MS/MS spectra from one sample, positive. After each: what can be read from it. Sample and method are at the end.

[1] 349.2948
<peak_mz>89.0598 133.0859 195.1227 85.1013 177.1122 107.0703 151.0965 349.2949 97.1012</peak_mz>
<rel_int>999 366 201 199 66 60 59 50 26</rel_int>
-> Ion formula C19H41O5+; adduct and structure open. Likely class: Organooxygen compounds. (p = 1.00). Elutes at 5.5 min.
Peaks:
  85.1013 C6H13+
  107.0703 C4H11O3+
  151.0965 C6H15O4+
  195.1227 C8H19O5+
  349.2949 C19H41O5+ (precursor)

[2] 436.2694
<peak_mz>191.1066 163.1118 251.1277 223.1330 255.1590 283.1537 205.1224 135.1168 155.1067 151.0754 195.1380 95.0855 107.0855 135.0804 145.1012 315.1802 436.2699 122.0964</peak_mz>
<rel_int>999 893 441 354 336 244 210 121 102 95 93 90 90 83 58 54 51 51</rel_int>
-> Ion formula C24H38NO6+; adduct and structure open. (p = 0.97). Elutes at 5.6 min.
Peaks:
  95.0855 C7H11+
  107.0855 C8H11+
  122.0964 C8H12N+
  135.0804 C9H11O+
  135.1168 C10H15+
  145.1012 C11H13+
  151.0754 C9H11O2+
  155.1067 C9H15O2+
  163.1118 C11H15O+
  191.1066 C12H15O2+
  195.1380 C12H19O2+
  205.1224 C13H17O2+
  223.1330 C13H19O3+
  251.1277 C14H19O4+
  255.1590 C14H23O4+
  283.1537 C15H23O5+
  315.1802 C16H27O6+
  436.2699 C24H38NO6+ (precursor)

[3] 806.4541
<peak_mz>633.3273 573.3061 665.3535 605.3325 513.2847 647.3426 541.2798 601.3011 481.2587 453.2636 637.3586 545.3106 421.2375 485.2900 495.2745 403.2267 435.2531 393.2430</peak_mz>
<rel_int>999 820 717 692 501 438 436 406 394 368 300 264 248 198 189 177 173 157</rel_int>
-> No annotation. Elutes at 5.6 min.

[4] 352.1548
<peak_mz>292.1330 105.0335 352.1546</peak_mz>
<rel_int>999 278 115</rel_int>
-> Ion formula C21H22NO4+; adduct and structure open. (p = 0.96). Elutes at 5.3 min.
Peaks:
  105.0335 C7H5O+
  292.1330 C19H18NO2+ (loss of C2H4O2)
  352.1546 C21H22NO4+ (precursor)

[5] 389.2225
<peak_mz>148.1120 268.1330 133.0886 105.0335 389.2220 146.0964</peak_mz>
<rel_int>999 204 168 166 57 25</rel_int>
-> C25H29N2O2+; most likely C25H28N2O2 as [M+H]+. No structure assigned. (p = 0.81). Elutes at 5.4 min.
Peaks:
  105.0335 C7H5O+
  148.1120 C10H14N+
  268.1330 C17H18NO2+
  389.2220 C25H29N2O2+ (precursor)

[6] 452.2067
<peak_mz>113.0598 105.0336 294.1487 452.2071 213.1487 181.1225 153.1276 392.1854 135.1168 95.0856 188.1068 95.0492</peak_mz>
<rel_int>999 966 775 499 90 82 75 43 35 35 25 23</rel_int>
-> Ion formula probably C26H30NO6+. (p = 0.68). Elutes at 5.6 min.
Peaks:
  105.0336 C7H5O+
  113.0598 C6H9O2+
  153.1276 C10H17O+
  181.1225 C11H17O2+
  213.1487 C12H21O3+
  294.1487 C19H20NO2+
  392.1854 C24H26NO4+ (loss of C2H4O2)
  452.2071 C26H30NO6+ (precursor)

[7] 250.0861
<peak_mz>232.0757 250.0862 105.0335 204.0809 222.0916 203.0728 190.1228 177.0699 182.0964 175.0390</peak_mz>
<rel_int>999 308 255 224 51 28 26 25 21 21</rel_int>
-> Ion formula C16H12NO2+; adduct and structure open. (p = 1.00). Elutes at 5.0 min.
Peaks:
  105.0335 C7H5O+
  204.0809 C15H10N+ (loss of CH2O2)
  222.0916 C15H12NO+ (loss of CO)
  232.0757 C16H10NO+ (loss of H2O)
  250.0862 C16H12NO2+ (precursor)

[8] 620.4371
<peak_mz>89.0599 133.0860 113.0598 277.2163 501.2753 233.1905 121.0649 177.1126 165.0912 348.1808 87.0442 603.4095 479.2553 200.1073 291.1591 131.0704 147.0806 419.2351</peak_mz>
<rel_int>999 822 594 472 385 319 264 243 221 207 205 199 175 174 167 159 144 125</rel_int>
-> C32H62NO10+; most likely C32H58O10 as [M+NH4]+. No structure assigned. (p = 0.92). Elutes at 5.2 min.
Peaks:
  87.0442 C4H7O2+
  89.0599 C4H9O2+
  113.0598 C6H9O2+
  121.0649 C8H9O+
  131.0704 C6H11O3+
  133.0860 C6H13O3+
  147.0806 C10H11O+
  165.0912 C10H13O2+
  177.1126 C8H17O4+
  200.1073 C13H14NO+
  233.1905 C16H25O+
  277.2163 C18H29O2+
  291.1591 C17H23O4+
  603.4095 C32H59O10+ (loss of NH3)
Ranked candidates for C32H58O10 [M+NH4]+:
  0.48 Igepal CA, CC(C)(C)CC(C)(C)c1ccc(OCCOCCOCCOCCOCCOCCOCCOCCOCCO)cc1
  0.10 CCCCCCCCc1ccc(OCCOCCOCCOCCOCCOCCOCCOCCOCCO)cc1
  0.42 not listed

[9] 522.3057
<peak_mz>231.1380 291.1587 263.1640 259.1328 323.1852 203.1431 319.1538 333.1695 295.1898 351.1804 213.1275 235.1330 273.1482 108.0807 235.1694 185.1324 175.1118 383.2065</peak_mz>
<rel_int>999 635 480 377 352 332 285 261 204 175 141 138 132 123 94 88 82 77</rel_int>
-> Ion formula C28H44NO8+; adduct and structure open. (p = 0.93). Elutes at 5.5 min.
Peaks:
  175.1118 C12H15O+
  185.1324 C14H17+
  203.1431 C14H19O+
  213.1275 C15H17O+
  231.1380 C15H19O2+
  235.1330 C14H19O3+
  235.1694 C15H23O2+
  259.1328 C16H19O3+
  263.1640 C16H23O3+
  273.1482 C17H21O3+
  291.1587 C17H23O4+
  295.1898 C17H27O4+
  319.1538 C18H23O5+
  323.1852 C18H27O5+
  333.1695 C19H25O5+
  351.1804 C19H27O6+
  383.2065 C20H31O7+

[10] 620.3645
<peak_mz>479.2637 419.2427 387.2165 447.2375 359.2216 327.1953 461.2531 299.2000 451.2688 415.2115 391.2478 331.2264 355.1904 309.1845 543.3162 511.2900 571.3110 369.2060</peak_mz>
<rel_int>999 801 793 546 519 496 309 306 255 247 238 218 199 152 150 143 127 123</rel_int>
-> No annotation. Elutes at 5.3 min.

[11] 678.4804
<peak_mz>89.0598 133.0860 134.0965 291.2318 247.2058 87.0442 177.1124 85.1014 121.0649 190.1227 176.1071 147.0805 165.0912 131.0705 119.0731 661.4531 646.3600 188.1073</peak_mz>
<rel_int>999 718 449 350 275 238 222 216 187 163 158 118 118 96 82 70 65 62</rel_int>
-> Ion formula C35H68NO11+; adduct and structure open. (p = 0.99). Elutes at 5.5 min.
Peaks:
  85.1014 C6H13+
  87.0442 C4H7O2+
  89.0598 C4H9O2+
  121.0649 C8H9O+
  131.0705 C6H11O3+
  133.0860 C6H13O3+
  147.0805 C10H11O+
  165.0912 C10H13O2+
  176.1071 C11H14NO+
  177.1124 C8H17O4+
  188.1073 C12H14NO+
  190.1227 C12H16NO+
  247.2058 C17H27O+
  291.2318 C19H31O2+
  661.4531 C35H65O11+ (loss of NH3)

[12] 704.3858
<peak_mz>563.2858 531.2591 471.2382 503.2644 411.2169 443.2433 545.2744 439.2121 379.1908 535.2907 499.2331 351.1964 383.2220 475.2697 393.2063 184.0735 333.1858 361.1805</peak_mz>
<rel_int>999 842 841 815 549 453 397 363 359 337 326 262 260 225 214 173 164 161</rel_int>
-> Unassigned. Elutes at 5.4 min.

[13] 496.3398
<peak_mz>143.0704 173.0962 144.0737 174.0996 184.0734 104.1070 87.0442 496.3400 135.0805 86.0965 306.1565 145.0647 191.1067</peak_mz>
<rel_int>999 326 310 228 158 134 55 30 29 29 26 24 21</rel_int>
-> Ion formula C24H51NO7P+; adduct and structure open. Likely class: Glycerophospholipids. (p = 1.00). Elutes at 5.0 min.
Peaks:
  87.0442 C4H7O2+
  104.1070 C5H14NO+
  143.0704 C7H11O3+
  173.0962 C12H13O+
  184.0734 C5H15NO4P+
  496.3400 C24H51NO7P+ (precursor)

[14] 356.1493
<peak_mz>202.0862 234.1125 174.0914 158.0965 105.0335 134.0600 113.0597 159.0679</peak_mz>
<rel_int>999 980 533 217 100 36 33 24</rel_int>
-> Ion formula C20H22NO5+; adduct and structure open. Likely class: Benzene and substituted derivatives. (p = 0.91). Elutes at 5.0 min.
Peaks:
  105.0335 C7H5O+
  158.0965 C11H12N+
  174.0914 C11H12NO+
  202.0862 C12H12NO2+
  234.1125 C13H16NO3+

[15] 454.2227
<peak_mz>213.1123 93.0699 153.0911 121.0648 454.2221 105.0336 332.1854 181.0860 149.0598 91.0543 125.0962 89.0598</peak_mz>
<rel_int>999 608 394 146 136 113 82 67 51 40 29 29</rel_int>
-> Formula only (level 4): C26H31NO6, [M+H]+. Elutes at 5.4 min.
Peaks:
  93.0699 C7H9+
  105.0336 C7H5O+
  121.0648 C8H9O+
  149.0598 C9H9O2+
  153.0911 C9H13O2+
  181.0860 C10H13O3+
  213.1123 C11H17O4+
  332.1854 C19H26NO4+
  454.2221 C26H32NO6+ (precursor)

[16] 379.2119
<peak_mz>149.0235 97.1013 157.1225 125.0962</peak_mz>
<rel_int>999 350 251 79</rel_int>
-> Ion formula probably C21H31O6+. (p = 0.76). Elutes at 5.7 min.
Peaks:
  97.1013 C7H13+
  125.0962 C8H13O+
  149.0235 C8H5O3+
  157.1225 C9H17O2+
Ranked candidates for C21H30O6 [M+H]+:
  0.04 CCCCCOC(=O)c1ccccc1C(=O)OCCCCCCCC(=O)O (in silico)
  0.03 CCCCCCOC(=O)c1ccccc1C(=O)OCC1(CC)COCOC1
  0.03 CCCC(=O)OCC(C)(C)COC(=O)c1ccccc1C(=O)OCC(C)C (in silico)
  0.90 not listed

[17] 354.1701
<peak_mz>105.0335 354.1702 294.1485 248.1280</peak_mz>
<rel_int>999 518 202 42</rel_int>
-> Ion formula C21H24NO4+; adduct and structure open. (p = 1.00). Elutes at 5.1 min.
Peaks:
  105.0335 C7H5O+
  248.1280 C14H18NO3+
  294.1485 C19H20NO2+ (loss of C2H4O2)
  354.1702 C21H24NO4+ (precursor)

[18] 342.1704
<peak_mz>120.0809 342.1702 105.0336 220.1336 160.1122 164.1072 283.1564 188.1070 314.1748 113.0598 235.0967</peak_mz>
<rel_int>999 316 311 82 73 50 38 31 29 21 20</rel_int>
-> Ion formula probably C20H24NO4+. (p = 0.84). Elutes at 5.3 min.
Peaks:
  105.0336 C7H5O+
  120.0809 C8H10N+
  160.1122 C11H14N+
  164.1072 C10H14NO+
  220.1336 C13H18NO2+
  342.1702 C20H24NO4+ (precursor)

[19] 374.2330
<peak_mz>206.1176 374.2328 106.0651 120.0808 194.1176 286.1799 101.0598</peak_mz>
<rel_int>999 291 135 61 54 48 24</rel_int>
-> Ion formula C22H32NO4+; adduct and structure open. (p = 0.95). Elutes at 5.3 min.
Peaks:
  106.0651 C7H8N+
  120.0808 C8H10N+
  194.1176 C11H16NO2+
  206.1176 C12H16NO2+
  286.1799 C18H24NO2+ (loss of C4H8O2)
  374.2328 C22H32NO4+ (precursor)

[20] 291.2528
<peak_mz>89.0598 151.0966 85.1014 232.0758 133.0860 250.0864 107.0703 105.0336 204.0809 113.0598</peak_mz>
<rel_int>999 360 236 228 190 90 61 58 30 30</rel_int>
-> C16H35O4+; most likely C16H34O4 as [M+H]+. No structure assigned. (p = 0.97). Elutes at 5.1 min.
Peaks:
  85.1014 C6H13+
  107.0703 C4H11O3+
  151.0966 C6H15O4+
Ranked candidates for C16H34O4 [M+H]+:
  0.30 2-[2-(2-decoxyethoxy)ethoxy]ethanol, CCCCCCCCCCOCCOCCOCCO
  0.16 2-[2-[2-(8-methylnonoxy)ethoxy]ethoxy]ethanol, CC(C)CCCCCCCOCCOCCOCCO
  0.06 2-[2-[2-(7-methylnonoxy)ethoxy]ethoxy]ethanol, CCC(C)CCCCCCOCCOCCOCCO
  0.06 2-[2-[2-(3-methylnonoxy)ethoxy]ethoxy]ethanol, CCCCCCC(C)CCOCCOCCOCCO
  0.42 not listed

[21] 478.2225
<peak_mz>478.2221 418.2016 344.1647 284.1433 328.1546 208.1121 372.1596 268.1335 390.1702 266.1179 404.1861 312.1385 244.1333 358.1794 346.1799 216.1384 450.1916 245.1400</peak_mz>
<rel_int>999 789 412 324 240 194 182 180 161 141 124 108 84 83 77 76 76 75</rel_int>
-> Ion formula C28H32NO6+; adduct and structure open. (p = 0.97). Elutes at 5.4 min.
Peaks:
  208.1121 C15H14N+
  216.1384 C14H18NO+
  244.1333 C15H18NO2+
  266.1179 C17H16NO2+
  268.1335 C17H18NO2+
  284.1433 C21H18N+
  312.1385 C22H18NO+
  328.1546 C19H22NO4+
  344.1647 C23H22NO2+
  346.1799 C23H24NO2+
  358.1794 C24H24NO2+
  372.1596 C24H22NO3+
  390.1702 C24H24NO4+ (loss of C4H8O2)
  404.1861 C25H26NO4+ (loss of C3H6O2)
  418.2016 C26H28NO4+ (loss of C2H4O2)
  450.1916 C26H28NO6+ (loss of C2H4)
  478.2221 C28H32NO6+ (precursor)

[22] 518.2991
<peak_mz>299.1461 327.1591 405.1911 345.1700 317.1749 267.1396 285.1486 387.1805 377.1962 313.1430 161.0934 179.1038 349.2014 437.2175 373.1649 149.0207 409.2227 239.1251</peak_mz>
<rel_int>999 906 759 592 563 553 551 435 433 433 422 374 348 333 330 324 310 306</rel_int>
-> Not annotated. Elutes at 5.3 min.

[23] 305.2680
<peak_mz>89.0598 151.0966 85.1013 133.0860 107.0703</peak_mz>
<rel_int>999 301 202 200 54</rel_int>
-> Ion formula C17H37O4+; adduct and structure open. Likely class: Organooxygen compounds. (p = 1.00). Elutes at 5.5 min.
Peaks:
  85.1013 C6H13+
  107.0703 C4H11O3+
  151.0966 C6H15O4+

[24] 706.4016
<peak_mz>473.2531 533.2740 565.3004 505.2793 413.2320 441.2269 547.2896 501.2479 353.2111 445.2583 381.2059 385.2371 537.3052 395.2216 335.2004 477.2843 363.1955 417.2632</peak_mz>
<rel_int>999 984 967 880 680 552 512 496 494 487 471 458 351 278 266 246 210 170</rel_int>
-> Unassigned. Elutes at 5.4 min.

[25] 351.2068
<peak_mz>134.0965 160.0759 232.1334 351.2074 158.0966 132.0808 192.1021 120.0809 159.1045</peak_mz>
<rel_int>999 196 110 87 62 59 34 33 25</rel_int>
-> C22H27N2O2+; most likely C22H26N2O2 as [M+H]+. No structure assigned. (p = 0.93). Elutes at 5.5 min.
Peaks:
  132.0808 C9H10N+
  134.0965 C9H12N+
  158.0966 C11H12N+
  160.0759 C10H10NO+
  232.1334 C14H18NO2+
  351.2074 C22H27N2O2+ (precursor)

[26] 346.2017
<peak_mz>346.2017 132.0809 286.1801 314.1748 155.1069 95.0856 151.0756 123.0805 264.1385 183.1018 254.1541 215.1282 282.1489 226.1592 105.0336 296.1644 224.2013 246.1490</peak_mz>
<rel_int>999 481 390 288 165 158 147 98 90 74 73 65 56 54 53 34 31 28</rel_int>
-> Ion formula probably C20H28NO4+. (p = 0.85). Elutes at 5.2 min.
Peaks:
  95.0856 C7H11+
  105.0336 C7H5O+
  123.0805 C8H11O+
  132.0809 C9H10N+
  151.0756 C9H11O2+
  155.1069 C9H15O2+
  183.1018 C10H15O3+
  215.1282 C11H19O4+
  226.1592 C16H20N+
  246.1490 C15H20NO2+
  254.1541 C17H20NO+ (loss of C3H8O3)
  264.1385 C18H18NO+ (loss of C2H10O3)
  282.1489 C18H20NO2+ (loss of C2H8O2)
  286.1801 C18H24NO2+ (loss of C2H4O2)
  296.1644 C19H22NO2+ (loss of CH6O2)
  314.1748 C19H24NO3+ (loss of CH4O)
  346.2017 C20H28NO4+ (precursor)

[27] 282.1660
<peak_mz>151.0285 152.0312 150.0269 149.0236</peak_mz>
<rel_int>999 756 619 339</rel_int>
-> No confident match or formula. Elutes at 5.5 min.

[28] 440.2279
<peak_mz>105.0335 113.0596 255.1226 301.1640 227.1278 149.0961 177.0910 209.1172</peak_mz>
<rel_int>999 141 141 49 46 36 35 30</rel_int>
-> Ion formula probably C22H34NO8+. (p = 0.78). Elutes at 5.0 min.
Peaks:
  105.0335 C7H5O+
  113.0596 C6H9O2+
  227.1278 C12H19O4+
  255.1226 C13H19O5+
  301.1640 C15H25O6+
Ranked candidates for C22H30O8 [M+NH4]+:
  0.15 COC1OC2COC(C)(C)OC2C2OC(C)(C)OC2C1(C)OC(=O)c1ccccc1
  0.85 not listed

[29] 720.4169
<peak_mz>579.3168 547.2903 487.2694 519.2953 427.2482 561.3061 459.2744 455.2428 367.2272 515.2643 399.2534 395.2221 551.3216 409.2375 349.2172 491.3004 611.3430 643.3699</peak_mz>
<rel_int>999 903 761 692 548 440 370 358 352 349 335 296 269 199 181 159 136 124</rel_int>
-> Not annotated. Elutes at 5.6 min.

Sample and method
Organism: Homo sapiens
Instrument: Q Exactive
Clinical group: no disease reported
Material: tooth powder
Method: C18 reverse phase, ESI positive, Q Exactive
Extract: methanol-water (1:1)
Study: phase2 1000 teeth
Keywords: Teeth, Stains
MassIVE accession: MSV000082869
